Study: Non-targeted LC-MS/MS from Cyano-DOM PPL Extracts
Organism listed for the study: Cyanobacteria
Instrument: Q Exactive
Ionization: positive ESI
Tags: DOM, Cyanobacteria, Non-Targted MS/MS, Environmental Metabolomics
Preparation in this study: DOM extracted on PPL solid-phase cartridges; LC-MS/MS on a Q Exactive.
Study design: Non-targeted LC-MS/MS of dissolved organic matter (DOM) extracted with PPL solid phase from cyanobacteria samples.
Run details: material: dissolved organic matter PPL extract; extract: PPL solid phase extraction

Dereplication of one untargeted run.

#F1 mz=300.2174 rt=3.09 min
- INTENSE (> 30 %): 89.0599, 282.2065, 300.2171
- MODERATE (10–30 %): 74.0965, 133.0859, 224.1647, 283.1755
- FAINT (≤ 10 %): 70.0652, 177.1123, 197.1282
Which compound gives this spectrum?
Ion C16H30NO4+, likely [M+H]+ of C16H29NO4; structure open.
Peak assignments: 300.2171: C16H30NO4+ precursor; 282.2065: C16H28NO3+ (loss of H2O); 224.1647: C13H22NO2+ (loss of C3H8O2); 74.0965: C4H12N+; 70.0652: C4H8N+

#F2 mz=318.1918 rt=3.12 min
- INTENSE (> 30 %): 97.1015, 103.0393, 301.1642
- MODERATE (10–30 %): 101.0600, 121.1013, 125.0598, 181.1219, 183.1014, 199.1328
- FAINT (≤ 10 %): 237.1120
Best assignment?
Ion formula probably C15H28NO6+.
Peak assignments: 301.1642: C15H25O6+ (loss of NH3); 237.1120: C13H17O4+ (loss of C2H11NO2); 199.1328: C11H19O3+; 183.1014: C10H15O3+; 181.1219: C11H17O2+; 125.0598: C7H9O2+; 121.1013: C9H13+; 103.0393: C4H7O3+; 101.0600: C5H9O2+; 97.1015: C7H13+

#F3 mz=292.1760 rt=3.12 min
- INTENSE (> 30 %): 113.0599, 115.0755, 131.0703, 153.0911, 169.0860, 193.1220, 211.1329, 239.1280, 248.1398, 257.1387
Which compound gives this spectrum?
Composition C13H26NO6+; not identified further.
Peak assignments: 257.1387: C13H21O5+ (loss of H2O + NH3); 239.1280: C13H19O4+ (loss of 2 H2O + NH3); 211.1329: C12H19O3+ (loss of CH7NO3); 193.1220: C12H17O2+ (loss of CH9NO4); 153.0911: C9H13O2+; 131.0703: C6H11O3+; 115.0755: C6H11O2+; 113.0599: C6H9O2+

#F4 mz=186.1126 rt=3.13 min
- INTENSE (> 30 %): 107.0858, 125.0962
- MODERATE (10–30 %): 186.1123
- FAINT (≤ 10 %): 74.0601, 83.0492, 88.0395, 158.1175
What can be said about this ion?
Composition C9H16NO3+; not identified further.
Peak assignments: 186.1123: C9H16NO3+ precursor; 158.1175: C8H16NO2+ (loss of CO); 125.0962: C8H13O+ (loss of CH3NO2); 107.0858: C8H11+ (loss of CH5NO3); 83.0492: C5H7O+; 74.0601: C3H8NO+

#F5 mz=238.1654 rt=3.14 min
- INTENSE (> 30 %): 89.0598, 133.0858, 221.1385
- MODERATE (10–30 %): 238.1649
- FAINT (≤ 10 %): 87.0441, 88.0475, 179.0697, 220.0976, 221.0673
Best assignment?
Composition C10H24NO5+; not identified further. Class: Organooxygen compounds.
Peak assignments: 238.1649: C10H24NO5+ precursor; 221.1385: C10H21O5+ (loss of NH3); 133.0858: C6H13O3+; 89.0598: C4H9O2+; 87.0441: C4H7O2+
